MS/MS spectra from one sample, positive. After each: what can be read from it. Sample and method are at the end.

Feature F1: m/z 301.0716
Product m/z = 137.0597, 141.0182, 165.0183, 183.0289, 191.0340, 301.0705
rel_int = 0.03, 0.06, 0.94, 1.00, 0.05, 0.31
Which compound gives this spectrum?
Ion formula C16H13O6+; adduct and structure open. It comes off at 7.3 min.
Peak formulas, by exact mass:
- 301.0705 precursor
- 191.0340 C10H7O4+
- 183.0289 C8H7O5+
- 165.0183 C8H5O4+
- 141.0182 C6H5O4+

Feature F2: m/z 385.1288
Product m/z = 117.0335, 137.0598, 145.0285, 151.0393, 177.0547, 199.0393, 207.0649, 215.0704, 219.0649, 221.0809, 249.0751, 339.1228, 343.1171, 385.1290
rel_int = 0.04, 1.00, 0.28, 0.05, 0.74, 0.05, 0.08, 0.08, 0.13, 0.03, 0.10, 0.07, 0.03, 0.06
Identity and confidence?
Ion formula C21H21O7+; adduct and structure open. It comes off at 7.4 min.
Peak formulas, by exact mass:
- 385.1290 precursor
- 339.1228 C20H19O5+ (loss of CH2O2)
- 249.0751 C13H13O5+
- 219.0649 C12H11O4+
- 215.0704 C13H11O3+
- 207.0649 C11H11O4+
- 199.0393 C12H7O3+
- 177.0547 C10H9O3+
- 151.0393 C8H7O3+
- 145.0285 C9H5O2+
- 137.0598 C8H9O2+

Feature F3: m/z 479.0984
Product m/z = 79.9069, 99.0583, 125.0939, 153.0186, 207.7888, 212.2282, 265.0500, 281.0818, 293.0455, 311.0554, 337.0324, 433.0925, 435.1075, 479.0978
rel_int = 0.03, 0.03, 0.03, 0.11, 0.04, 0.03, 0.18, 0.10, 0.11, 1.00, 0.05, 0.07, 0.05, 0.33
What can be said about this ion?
The ion is best explained as C25H19O10+. It comes off at 7.7 min.
Peak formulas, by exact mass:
- 479.0978 precursor
- 435.1075 C24H19O8+ (loss of CO2)
- 433.0925 C24H17O8+ (loss of CH2O2)
- 311.0554 C17H11O6+
- 293.0455 C17H9O5+
- 281.0818 C17H13O4+
- 265.0500 C16H9O4+
- 153.0186 C7H5O4+

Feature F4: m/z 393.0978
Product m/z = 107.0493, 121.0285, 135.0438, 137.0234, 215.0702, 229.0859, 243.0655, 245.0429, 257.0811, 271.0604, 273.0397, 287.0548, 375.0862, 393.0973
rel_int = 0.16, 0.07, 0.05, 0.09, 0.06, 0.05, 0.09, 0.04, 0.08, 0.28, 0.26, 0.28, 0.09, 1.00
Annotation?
Best ion formula, uncertain: C22H17O7+. It comes off at 7.7 min.
Peak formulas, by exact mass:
- 393.0973 precursor
- 375.0862 C22H15O6+ (loss of H2O)
- 287.0548 C15H11O6+
- 273.0397 C14H9O6+
- 271.0604 C15H11O5+
- 257.0811 C15H13O4+
- 243.0655 C14H11O4+
- 229.0859 C14H13O3+
- 215.0702 C13H11O3+
- 137.0234 C7H5O3+
- 135.0438 C8H7O2+
- 121.0285 C7H5O2+
- 107.0493 C7H7O+

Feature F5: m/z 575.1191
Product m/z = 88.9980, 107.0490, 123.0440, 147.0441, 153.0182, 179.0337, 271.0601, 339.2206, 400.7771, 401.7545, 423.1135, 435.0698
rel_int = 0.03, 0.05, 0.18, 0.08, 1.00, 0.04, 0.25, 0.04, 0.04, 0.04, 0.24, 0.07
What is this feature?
Likely formula C30H22O12 ([M+H]+, ion C30H23O12+). It comes off at 7.8 min.
Peak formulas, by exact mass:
- 435.0698 C23H15O9+
- 271.0601 C15H11O5+
- 179.0337 C9H7O4+
- 153.0182 C7H5O4+
- 147.0441 C9H7O2+
- 123.0440 C7H7O2+
- 107.0490 C7H7O+

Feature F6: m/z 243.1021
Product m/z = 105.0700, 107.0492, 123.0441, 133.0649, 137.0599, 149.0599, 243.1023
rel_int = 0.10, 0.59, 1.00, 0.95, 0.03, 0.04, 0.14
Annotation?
Level 2: Equol | C15H14O3 | [M+H]+ | Oc1ccc(C2COc3cc(O)ccc3C2)cc1. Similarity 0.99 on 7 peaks. It comes off at 7.9 min.
Peak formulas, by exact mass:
- 243.1023 precursor
- 149.0599 C9H9O2+ (loss of C6H6O)
- 137.0599 C8H9O2+
- 133.0649 C9H9O+
- 123.0441 C7H7O2+
- 107.0492 C7H7O+ hydroxybenzyl
- 105.0700 C8H9+

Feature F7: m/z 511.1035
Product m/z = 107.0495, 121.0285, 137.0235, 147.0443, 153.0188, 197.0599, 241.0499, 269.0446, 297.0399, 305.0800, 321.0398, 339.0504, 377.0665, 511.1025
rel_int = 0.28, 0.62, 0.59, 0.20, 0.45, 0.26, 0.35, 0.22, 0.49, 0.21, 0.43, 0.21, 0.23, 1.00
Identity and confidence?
Ion formula C29H19O9+; adduct and structure open. It comes off at 7.9 min.
Peak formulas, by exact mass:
- 511.1025 precursor
- 377.0665 C21H13O7+
- 339.0504 C18H11O7+
- 305.0800 C19H13O4+
- 297.0399 C16H9O6+
- 269.0446 C15H9O5+
- 241.0499 C14H9O4+
- 197.0599 C13H9O2+
- 153.0188 C7H5O4+
- 147.0443 C9H7O2+
- 137.0235 C7H5O3+
- 121.0285 C7H5O2+
- 107.0495 C7H7O+

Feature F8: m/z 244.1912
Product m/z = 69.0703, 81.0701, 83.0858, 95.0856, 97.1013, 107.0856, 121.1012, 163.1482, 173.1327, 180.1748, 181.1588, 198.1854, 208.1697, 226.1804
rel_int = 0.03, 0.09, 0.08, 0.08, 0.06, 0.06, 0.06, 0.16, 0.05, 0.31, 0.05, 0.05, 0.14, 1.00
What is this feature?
Likely formula C13H25NO3 ([M+H]+, ion C13H26NO3+). Class: Fatty Acyls. It comes off at 8.0 min.
Peak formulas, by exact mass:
- 226.1804 C13H24NO2+ (loss of H2O)
- 208.1697 C13H22NO+ (loss of 2 H2O)
- 198.1854 C12H24NO+ (loss of CH2O2)
- 181.1588 C12H21O+ (loss of CH5NO2)
- 180.1748 C12H22N+ (loss of CH2O2 + H2O)
- 173.1327 C13H17+ (loss of H9NO3)
- 163.1482 C12H19+ (loss of CH7NO3)
- 121.1012 C9H13+
- 107.0856 C8H11+
- 97.1013 C7H13+
- 95.0856 C7H11+
- 83.0858 C6H11+
- 81.0701 C6H9+
Ranked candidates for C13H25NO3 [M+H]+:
- 13-amino-13-oxotridecanoic acid, NC(=O)CCCCCCCCCCCC(=O)O (in silico) (0.21)
- other (0.79)

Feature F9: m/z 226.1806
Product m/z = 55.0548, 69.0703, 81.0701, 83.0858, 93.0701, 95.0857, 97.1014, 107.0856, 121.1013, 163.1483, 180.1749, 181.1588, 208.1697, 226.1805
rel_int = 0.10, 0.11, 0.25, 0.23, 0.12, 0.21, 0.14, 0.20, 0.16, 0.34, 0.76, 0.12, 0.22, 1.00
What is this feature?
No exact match. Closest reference: FA 13:1;O2 ([M+H-H2O]+ 227.1642), shifted by -0.9840 (+HN -O). Ion formula C13H24NO2+. Probably O replaced by NH (such as acid to amide); the site is not known. The scaffold is a hypothesis. Co-elutes with F8, which gives this ion as a fragment: possibly formed in the source. It comes off at 8.0 min.
Peak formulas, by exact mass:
- 226.1805 precursor
- 181.1588 C12H21O+ (loss of CH3NO)
- 180.1749 C12H22N+ (loss of CH2O2)
- 163.1483 C12H19+ (loss of CH5NO2)
- 121.1013 C9H13+
- 107.0856 C8H11+
- 97.1014 C7H13+
- 95.0857 C7H11+
- 93.0701 C7H9+
- 83.0858 C6H11+
- 81.0701 C6H9+
- 69.0703 C5H9+
- 55.0548 C4H7+

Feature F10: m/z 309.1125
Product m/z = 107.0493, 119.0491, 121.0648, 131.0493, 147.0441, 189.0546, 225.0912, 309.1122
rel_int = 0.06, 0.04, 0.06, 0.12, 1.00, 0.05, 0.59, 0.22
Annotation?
C19H16O4, seen as [M+H]+. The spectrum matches Bisdemethoxycurcumin, O=C(C=Cc1ccc(O)cc1)CC(=O)C=Cc1ccc(O)cc1 (MSI level 2). Ambiguous: 5-hydroxy-1,7-bis(4-hydroxyphenyl)hepta-1,4,6-trien-3-one (O=C(C=Cc1ccc(O)cc1)C=C(O)C=Cc1ccc(O)cc1) fits too. It comes off at 8.0 min.
Peak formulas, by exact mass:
- 309.1122 precursor
- 225.0912 C15H13O2+ (loss of C4H4O2)
- 189.0546 C11H9O3+
- 147.0441 C9H7O2+
- 131.0493 C9H7O+
- 121.0648 C8H9O+
- 119.0491 C8H7O+
- 107.0493 C7H7O+

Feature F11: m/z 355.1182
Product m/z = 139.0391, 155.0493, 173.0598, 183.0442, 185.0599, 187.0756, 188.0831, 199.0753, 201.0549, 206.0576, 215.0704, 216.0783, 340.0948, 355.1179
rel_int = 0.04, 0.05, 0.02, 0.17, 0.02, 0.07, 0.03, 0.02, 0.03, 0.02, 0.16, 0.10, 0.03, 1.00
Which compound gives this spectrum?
Likely formula C20H18O6 ([M+H]+, ion C20H19O6+). It comes off at 8.1 min.
Peak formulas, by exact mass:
- 355.1179 precursor
- 340.0948 C19H16O6+•
- 216.0783 C13H12O3+•
- 215.0704 C13H11O3+
- 206.0576 C11H10O4+•
- 201.0549 C12H9O3+
- 199.0753 C13H11O2+
- 188.0831 C12H12O2+•
- 187.0756 C12H11O2+
- 185.0599 C12H9O2+
- 183.0442 C12H7O2+
- 173.0598 C11H9O2+
- 155.0493 C11H7O+
- 139.0391 C7H7O3+

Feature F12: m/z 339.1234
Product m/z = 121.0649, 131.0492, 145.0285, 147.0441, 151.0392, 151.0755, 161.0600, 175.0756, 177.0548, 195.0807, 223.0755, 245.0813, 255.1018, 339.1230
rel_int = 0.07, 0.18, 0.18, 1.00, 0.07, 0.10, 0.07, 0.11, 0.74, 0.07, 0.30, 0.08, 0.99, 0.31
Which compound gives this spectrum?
[M+H]+, C20H18O5, COc1cc(C=CC(=O)CC(=O)C=Cc2ccc(O)cc2)ccc1O, Demethoxycurcumin [level 2]. It comes off at 8.2 min.
Peak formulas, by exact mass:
- 339.1230 precursor
- 255.1018 C16H15O3+ (loss of C4H4O2)
- 223.0755 C15H11O2+
- 195.0807 C14H11O+
- 177.0548 C10H9O3+ feruloyl acylium
- 175.0756 C11H11O2+
- 161.0600 C10H9O2+
- 151.0755 C9H11O2+
- 151.0392 C8H7O3+
- 147.0441 C9H7O2+ coumaroyl acylium
- 145.0285 C9H5O2+
- 131.0492 C9H7O+
- 121.0649 C8H9O+

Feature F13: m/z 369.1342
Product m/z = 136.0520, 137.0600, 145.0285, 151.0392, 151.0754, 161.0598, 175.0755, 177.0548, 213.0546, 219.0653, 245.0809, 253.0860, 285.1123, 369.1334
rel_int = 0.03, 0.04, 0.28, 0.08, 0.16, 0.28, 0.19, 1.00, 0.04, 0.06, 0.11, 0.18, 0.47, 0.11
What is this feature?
Neutral formula C21H20O6 ([M+H]+); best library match curcumin, SMILES COc1cc(C=CC(=O)CC(=O)C=Cc2ccc(O)c(OC)c2)ccc1O. Alternative with the same formula: COc1ccc(C=CC(=O)CC(=O)C=Cc2cccc(O)c2OC)cc1O. Compound class: Phenylpropanoids and polyketides / Diarylheptanoids. It comes off at 8.2 min.
Peak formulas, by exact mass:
- 369.1334 precursor
- 285.1123 C17H17O4+ (loss of C4H4O2)
- 253.0860 C16H13O3+
- 245.0809 C14H13O4+
- 219.0653 C12H11O4+
- 213.0546 C13H9O3+
- 177.0548 C10H9O3+
- 175.0755 C11H11O2+
- 161.0598 C10H9O2+
- 151.0754 C9H11O2+
- 151.0392 C8H7O3+
- 145.0285 C9H5O2+
- 137.0600 C8H9O2+

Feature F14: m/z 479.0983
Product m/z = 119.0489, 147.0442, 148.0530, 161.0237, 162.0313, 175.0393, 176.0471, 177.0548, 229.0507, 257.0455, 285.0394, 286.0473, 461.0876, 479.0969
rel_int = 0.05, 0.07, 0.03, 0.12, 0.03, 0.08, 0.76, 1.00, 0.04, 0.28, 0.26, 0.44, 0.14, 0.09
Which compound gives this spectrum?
Best ion formula, uncertain: C25H19O10+. It comes off at 8.2 min.
Peak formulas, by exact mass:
- 479.0969 precursor
- 461.0876 C25H17O9+ (loss of H2O)
- 286.0473 C15H10O6+•
- 285.0394 C15H9O6+
- 257.0455 C14H9O5+
- 177.0548 C10H9O3+
- 176.0471 C10H8O3+•
- 175.0393 C10H7O3+
- 161.0237 C9H5O3+
- 147.0442 C9H7O2+
- 119.0489 C8H7O+

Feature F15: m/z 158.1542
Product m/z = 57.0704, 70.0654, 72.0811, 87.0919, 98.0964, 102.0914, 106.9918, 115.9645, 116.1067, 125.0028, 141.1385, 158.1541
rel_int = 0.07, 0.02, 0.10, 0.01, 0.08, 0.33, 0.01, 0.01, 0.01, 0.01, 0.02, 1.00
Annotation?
Likely formula C9H19NO ([M+H]+, ion C9H20NO+). It comes off at 8.3 min.
Peak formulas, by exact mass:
- 158.1541 precursor
- 102.0914 C5H12NO+ (loss of C4H8)
- 98.0964 C6H12N+ (loss of C3H8O)
- 72.0811 C4H10N+ (loss of C5H10O)
- 70.0654 C4H8N+ (loss of C5H12O)
- 57.0704 C4H9+
Ranked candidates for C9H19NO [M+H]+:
- N,N-dibutylformamide, CCCCN(C=O)CCCC (0.14)
- 3-methyl-N-(2-methylpropyl)butanamide, CC(C)CNC(=O)CC(C)C (0.04)
- other (0.82)

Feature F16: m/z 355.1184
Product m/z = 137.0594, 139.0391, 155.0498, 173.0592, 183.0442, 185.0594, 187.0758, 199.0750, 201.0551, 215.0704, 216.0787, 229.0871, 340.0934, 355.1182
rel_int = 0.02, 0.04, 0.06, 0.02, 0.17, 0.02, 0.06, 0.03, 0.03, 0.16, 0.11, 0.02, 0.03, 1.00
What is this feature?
Likely formula C20H18O6 ([M+H]+, ion C20H19O6+). It comes off at 8.7 min.
Peak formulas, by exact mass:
- 355.1182 precursor
- 340.0934 C19H16O6+•
- 216.0787 C13H12O3+•
- 215.0704 C13H11O3+
- 201.0551 C12H9O3+
- 199.0750 C13H11O2+
- 187.0758 C12H11O2+
- 185.0594 C12H9O2+
- 183.0442 C12H7O2+
- 173.0592 C11H9O2+
- 155.0498 C11H7O+
- 139.0391 C7H7O3+
- 137.0594 C8H9O2+

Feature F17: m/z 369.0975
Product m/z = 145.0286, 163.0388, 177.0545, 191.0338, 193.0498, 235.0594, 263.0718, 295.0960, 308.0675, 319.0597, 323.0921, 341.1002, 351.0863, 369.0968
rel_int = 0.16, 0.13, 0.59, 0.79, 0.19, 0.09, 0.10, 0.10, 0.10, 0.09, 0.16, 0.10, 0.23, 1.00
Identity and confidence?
Ion formula C20H17O7+; adduct and structure open. It comes off at 8.7 min.
Peak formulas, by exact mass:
- 369.0968 precursor
- 351.0863 C20H15O6+ (loss of H2O)
- 323.0921 C19H15O5+ (loss of CH2O2)
- 319.0597 C19H11O5+ (loss of CH6O2)
- 308.0675 C18H12O5+•
- 295.0960 C18H15O4+ (loss of C2H2O3)
- 235.0594 C12H11O5+
- 193.0498 C10H9O4+
- 191.0338 C10H7O4+
- 177.0545 C10H9O3+
- 163.0388 C9H7O3+
- 145.0286 C9H5O2+

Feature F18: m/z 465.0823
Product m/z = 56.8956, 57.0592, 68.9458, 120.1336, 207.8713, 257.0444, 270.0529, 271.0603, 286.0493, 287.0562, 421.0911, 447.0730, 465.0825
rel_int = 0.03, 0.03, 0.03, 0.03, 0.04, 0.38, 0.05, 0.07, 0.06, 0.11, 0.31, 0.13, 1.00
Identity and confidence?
Ion formula C24H17O10+; adduct and structure open. It comes off at 8.8 min.
Peak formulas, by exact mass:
- 465.0825 precursor
- 447.0730 C24H15O9+ (loss of H2O)
- 421.0911 C23H17O8+ (loss of CO2)
- 287.0562 C15H11O6+
- 271.0603 C15H11O5+
- 270.0529 C15H10O5+•
- 257.0444 C14H9O5+

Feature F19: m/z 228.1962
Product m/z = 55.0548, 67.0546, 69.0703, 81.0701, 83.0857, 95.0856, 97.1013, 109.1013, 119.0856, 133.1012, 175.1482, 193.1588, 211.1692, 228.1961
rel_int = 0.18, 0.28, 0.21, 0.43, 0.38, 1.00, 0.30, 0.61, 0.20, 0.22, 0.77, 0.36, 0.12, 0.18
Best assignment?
Ion formula C13H26NO2+; adduct and structure open. Class: Fatty Acyls. It comes off at 8.8 min.
Peak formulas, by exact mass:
- 228.1961 precursor
- 211.1692 C13H23O2+ (loss of NH3)
- 193.1588 C13H21O+ (loss of H2O + NH3)
- 175.1482 C13H19+ (loss of 2 H2O + NH3)
- 133.1012 C10H13+ (loss of C3H13NO2)
- 119.0856 C9H11+
- 109.1013 C8H13+
- 97.1013 C7H13+
- 95.0856 C7H11+
- 83.0857 C6H11+
- 81.0701 C6H9+
- 69.0703 C5H9+
- 67.0546 C5H7+
- 55.0548 C4H7+

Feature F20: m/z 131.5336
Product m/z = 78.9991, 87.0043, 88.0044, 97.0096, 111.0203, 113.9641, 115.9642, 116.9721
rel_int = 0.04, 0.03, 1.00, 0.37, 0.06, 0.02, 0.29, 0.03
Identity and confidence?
Not annotated. It comes off at 8.9 min.

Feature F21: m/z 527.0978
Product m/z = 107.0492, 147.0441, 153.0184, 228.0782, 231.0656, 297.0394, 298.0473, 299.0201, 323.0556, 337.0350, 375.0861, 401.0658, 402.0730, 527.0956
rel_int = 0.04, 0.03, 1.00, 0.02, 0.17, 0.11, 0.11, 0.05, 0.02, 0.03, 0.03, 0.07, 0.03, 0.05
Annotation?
Likely formula C29H18O10 ([M+H]+, ion C29H19O10+). It comes off at 8.9 min.
Peak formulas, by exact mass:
- 527.0956 precursor
- 401.0658 C23H13O7+
- 298.0473 C16H10O6+•
- 297.0394 C16H9O6+
- 231.0656 C13H11O4+
- 153.0184 C7H5O4+
- 107.0492 C7H7O+

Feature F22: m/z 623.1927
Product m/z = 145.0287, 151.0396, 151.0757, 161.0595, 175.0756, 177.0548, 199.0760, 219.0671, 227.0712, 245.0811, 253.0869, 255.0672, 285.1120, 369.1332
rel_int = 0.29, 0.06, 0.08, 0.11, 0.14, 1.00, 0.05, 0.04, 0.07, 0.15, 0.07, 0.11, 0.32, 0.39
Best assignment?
No confident match or formula. It comes off at 9.5 min.

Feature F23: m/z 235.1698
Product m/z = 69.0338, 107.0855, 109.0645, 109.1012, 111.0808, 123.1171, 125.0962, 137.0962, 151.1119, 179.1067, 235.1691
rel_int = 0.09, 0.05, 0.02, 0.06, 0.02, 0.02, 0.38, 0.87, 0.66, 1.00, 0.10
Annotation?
Likely formula C15H22O2 ([M+H]+, ion C15H23O2+). It comes off at 9.6 min.
Peak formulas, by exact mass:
- 235.1691 precursor
- 179.1067 C11H15O2+ (loss of C4H8)
- 151.1119 C10H15O+ (loss of C5H8O)
- 137.0962 C9H13O+ (loss of C6H10O)
- 125.0962 C8H13O+
- 109.1012 C8H13+
- 107.0855 C8H11+
- 69.0338 C4H5O+
Ranked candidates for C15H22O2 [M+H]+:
- CC(C)=CC(=O)CC(C)C1CCC(C)=CC1=O (0.25)
- 3,7,11-trimethyl-9-oxododeca-2,7,10-trienal, CC(C)=CC(=O)C=C(C)CCCC(C)=CC=O (0.04)
- CC(C)=CC(=O)CC1(C)C2CCC1(C)C(=O)C2 (0.03)
- other (0.68)

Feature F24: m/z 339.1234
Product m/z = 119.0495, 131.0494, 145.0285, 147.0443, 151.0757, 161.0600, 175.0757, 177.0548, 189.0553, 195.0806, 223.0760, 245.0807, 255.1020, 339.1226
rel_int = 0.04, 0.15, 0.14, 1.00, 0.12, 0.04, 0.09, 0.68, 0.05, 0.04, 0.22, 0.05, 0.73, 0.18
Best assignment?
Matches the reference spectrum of Demethoxycurcumin. Formula C20H18O5, ion [M+H]+, structure c1cc(C=CC(=O)CC(=O)C=Cc2ccc(O)c(OC)c2)ccc1O. It comes off at 10.2 min.
Peak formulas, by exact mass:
- 339.1226 precursor
- 255.1020 C16H15O3+ (loss of C4H4O2)
- 223.0760 C15H11O2+
- 195.0806 C14H11O+
- 189.0553 C11H9O3+
- 177.0548 C10H9O3+ feruloyl acylium
- 175.0757 C11H11O2+
- 161.0600 C10H9O2+
- 151.0757 C9H11O2+
- 147.0443 C9H7O2+ coumaroyl acylium
- 145.0285 C9H5O2+
- 131.0494 C9H7O+
- 119.0495 C8H7O+

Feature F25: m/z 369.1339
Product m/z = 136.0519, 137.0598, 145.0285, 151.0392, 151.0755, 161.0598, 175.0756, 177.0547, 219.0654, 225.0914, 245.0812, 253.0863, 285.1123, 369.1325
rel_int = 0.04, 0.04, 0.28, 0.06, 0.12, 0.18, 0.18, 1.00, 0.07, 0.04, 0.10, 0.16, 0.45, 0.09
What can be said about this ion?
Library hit: curcumin; C21H20O6; [M+H]+; COc1cc(C=CC(=O)CC(=O)C=Cc2ccc(O)c(OC)c2)ccc1O. Alternative with the same formula: COc1ccc(C=CC(=O)CC(=O)C=Cc2cccc(O)c2OC)cc1O. It comes off at 10.3 min.
Peak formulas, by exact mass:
- 369.1325 precursor
- 285.1123 C17H17O4+ (loss of C4H4O2)
- 253.0863 C16H13O3+
- 245.0812 C14H13O4+
- 225.0914 C15H13O2+
- 219.0654 C12H11O4+
- 177.0547 C10H9O3+
- 175.0756 C11H11O2+
- 161.0598 C10H9O2+
- 151.0755 C9H11O2+
- 151.0392 C8H7O3+
- 145.0285 C9H5O2+
- 137.0598 C8H9O2+

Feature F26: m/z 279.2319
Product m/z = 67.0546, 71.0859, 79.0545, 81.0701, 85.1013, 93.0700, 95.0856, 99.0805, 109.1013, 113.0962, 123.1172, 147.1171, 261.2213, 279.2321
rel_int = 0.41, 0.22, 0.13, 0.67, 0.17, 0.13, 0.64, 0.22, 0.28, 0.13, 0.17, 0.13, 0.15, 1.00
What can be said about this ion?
Ion formula C18H31O2+; adduct and structure open. Class: Fatty Acyls. It comes off at 10.3 min.
Peak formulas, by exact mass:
- 279.2321 precursor
- 261.2213 C18H29O+ (loss of H2O)
- 147.1171 C11H15+
- 123.1172 C9H15+
- 113.0962 C7H13O+
- 109.1013 C8H13+
- 99.0805 C6H11O+
- 95.0856 C7H11+
- 93.0700 C7H9+
- 85.1013 C6H13+
- 81.0701 C6H9+
- 79.0545 C6H7+
- 71.0859 C5H11+
- 67.0546 C5H7+

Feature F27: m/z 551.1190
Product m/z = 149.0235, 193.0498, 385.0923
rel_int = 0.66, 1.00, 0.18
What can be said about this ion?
Ion formula C28H23O12+; adduct and structure open. It comes off at 10.4 min.
Peak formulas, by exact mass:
- 385.0923 C20H17O8+
- 193.0498 C10H9O4+
- 149.0235 C8H5O3+

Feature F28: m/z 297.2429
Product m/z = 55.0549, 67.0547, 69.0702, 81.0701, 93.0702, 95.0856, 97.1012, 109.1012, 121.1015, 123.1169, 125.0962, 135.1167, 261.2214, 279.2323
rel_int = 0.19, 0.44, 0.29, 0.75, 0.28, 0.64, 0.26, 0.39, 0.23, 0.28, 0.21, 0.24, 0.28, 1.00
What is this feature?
Ion formula C18H33O3+; adduct and structure open. It comes off at 10.4 min.
Peak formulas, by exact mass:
- 279.2323 C18H31O2+ (loss of H2O)
- 261.2214 C18H29O+ (loss of 2 H2O)
- 135.1167 C10H15+
- 125.0962 C8H13O+
- 123.1169 C9H15+
- 121.1015 C9H13+
- 109.1012 C8H13+
- 97.1012 C7H13+
- 95.0856 C7H11+
- 93.0702 C7H9+
- 81.0701 C6H9+
- 69.0702 C5H9+
- 67.0547 C5H7+
- 55.0549 C4H7+

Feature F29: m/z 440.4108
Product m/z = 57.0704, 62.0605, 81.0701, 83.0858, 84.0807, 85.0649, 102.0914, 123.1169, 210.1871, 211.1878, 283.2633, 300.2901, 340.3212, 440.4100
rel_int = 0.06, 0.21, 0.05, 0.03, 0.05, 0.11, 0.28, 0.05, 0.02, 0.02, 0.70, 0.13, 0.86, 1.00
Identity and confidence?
Likely formula C27H53NO3 ([M+H]+, ion C27H54NO3+). It comes off at 10.5 min.
Peak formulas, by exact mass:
- 440.4100 precursor
- 340.3212 C21H42NO2+
- 300.2901 C18H38NO2+
- 283.2633 C18H35O2+
- 123.1169 C9H15+
- 102.0914 C5H12NO+
- 85.0649 C5H9O+
- 84.0807 C5H10N+
- 81.0701 C6H9+
- 62.0605 C2H8NO+
- 57.0704 C4H9+
Ranked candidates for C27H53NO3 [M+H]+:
- CCCCCCCCCCCCCCCC(=O)OCCN1C(C)(C)CC(O)CC1(C)C (in silico) (0.20)
- other (0.80)

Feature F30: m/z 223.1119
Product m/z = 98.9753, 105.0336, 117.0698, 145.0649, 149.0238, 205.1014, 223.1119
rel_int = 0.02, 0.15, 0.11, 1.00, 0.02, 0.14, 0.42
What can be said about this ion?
Likely formula C16H14O ([M+H]+, ion C16H15O+). It comes off at 10.6 min.
Peak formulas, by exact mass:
- 223.1119 precursor
- 205.1014 C16H13+ (loss of H2O)
- 145.0649 C10H9O+ (loss of C6H6)
- 117.0698 C9H9+
- 105.0336 C7H5O+
Ranked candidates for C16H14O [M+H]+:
- 4-phenyl-3,4-dihydro-2H-naphthalen-1-one, O=C1CCC(c2ccccc2)c2ccccc21 (0.09)
- Dypnone, CC(=CC(=O)c1ccccc1)c1ccccc1 (0.07)
- other (0.84)

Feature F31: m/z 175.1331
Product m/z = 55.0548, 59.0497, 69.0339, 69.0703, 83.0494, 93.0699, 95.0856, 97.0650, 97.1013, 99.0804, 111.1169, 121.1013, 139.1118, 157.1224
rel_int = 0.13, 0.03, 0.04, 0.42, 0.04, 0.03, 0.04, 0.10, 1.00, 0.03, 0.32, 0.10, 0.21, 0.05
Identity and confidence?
Likely formula C9H18O3 ([M+H]+, ion C9H19O3+). It comes off at 10.7 min.
Peak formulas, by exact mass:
- 157.1224 C9H17O2+ (loss of H2O)
- 139.1118 C9H15O+ (loss of 2 H2O)
- 121.1013 C9H13+ (loss of 3 H2O)
- 111.1169 C8H15+ (loss of CH2O2 + H2O)
- 97.1013 C7H13+ (loss of C2H6O3)
- 97.0650 C6H9O+ (loss of C3H10O2)
- 83.0494 C5H7O+ (loss of C4H12O2)
- 69.0703 C5H9+
- 55.0548 C4H7+
Ranked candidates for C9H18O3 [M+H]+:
- Nonanoic acid, 3-hydroxy-, (S)-, CCCCCCC(O)CC(=O)O (0.06)
- 3-hydroxy-4-methyloctanoic acid, CCCCC(C)C(O)CC(=O)O (0.05)
- other (0.89)

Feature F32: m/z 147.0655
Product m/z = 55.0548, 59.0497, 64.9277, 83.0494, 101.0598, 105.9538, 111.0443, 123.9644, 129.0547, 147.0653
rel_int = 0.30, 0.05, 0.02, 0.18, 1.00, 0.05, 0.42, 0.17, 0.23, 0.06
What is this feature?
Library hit: adipic acid; C6H10O4; [M+H]+; O=C(O)CCCCC(=O)O. No standard was run, so an isomer is possible. (Lipids and lipid-like molecules / Fatty Acyls). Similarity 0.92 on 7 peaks. It comes off at 10.8 min.
Peak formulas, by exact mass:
- 147.0653 precursor
- 129.0547 C6H9O3+ (loss of H2O)
- 111.0443 C6H7O2+ (loss of 2 H2O)
- 101.0598 C5H9O2+ (loss of CH2O2)
- 83.0494 C5H7O+ (loss of CH2O2 + H2O)
- 59.0497 C3H7O+ (loss of C3H4O3)
- 55.0548 C4H7+ (loss of C2H4O4)

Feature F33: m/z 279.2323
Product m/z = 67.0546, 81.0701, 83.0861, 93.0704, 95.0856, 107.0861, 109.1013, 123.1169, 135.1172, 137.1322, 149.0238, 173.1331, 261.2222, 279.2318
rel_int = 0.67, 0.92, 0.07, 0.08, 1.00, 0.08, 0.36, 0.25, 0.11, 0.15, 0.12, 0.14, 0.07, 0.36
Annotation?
Ion formula C18H31O2+; adduct and structure open. Class: Fatty Acyls. It comes off at 11.0 min.
Peak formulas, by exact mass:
- 279.2318 precursor
- 261.2222 C18H29O+ (loss of H2O)
- 137.1322 C10H17+
- 135.1172 C10H15+
- 123.1169 C9H15+
- 109.1013 C8H13+
- 107.0861 C8H11+
- 95.0856 C7H11+
- 93.0704 C7H9+
- 83.0861 C6H11+
- 81.0701 C6H9+
- 67.0546 C5H7+

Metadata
Instrument: Q Exactive
Preparation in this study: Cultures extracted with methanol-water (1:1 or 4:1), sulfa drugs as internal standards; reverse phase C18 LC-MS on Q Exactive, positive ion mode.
This injection: setting: anaerobic; extract: methanol-water 1:1; medium: PBS 1x enriched with chemical compounds; method: reverse phase C18, positive mode, Q Exactive; time: 120 h; run type: medium control
Dataset: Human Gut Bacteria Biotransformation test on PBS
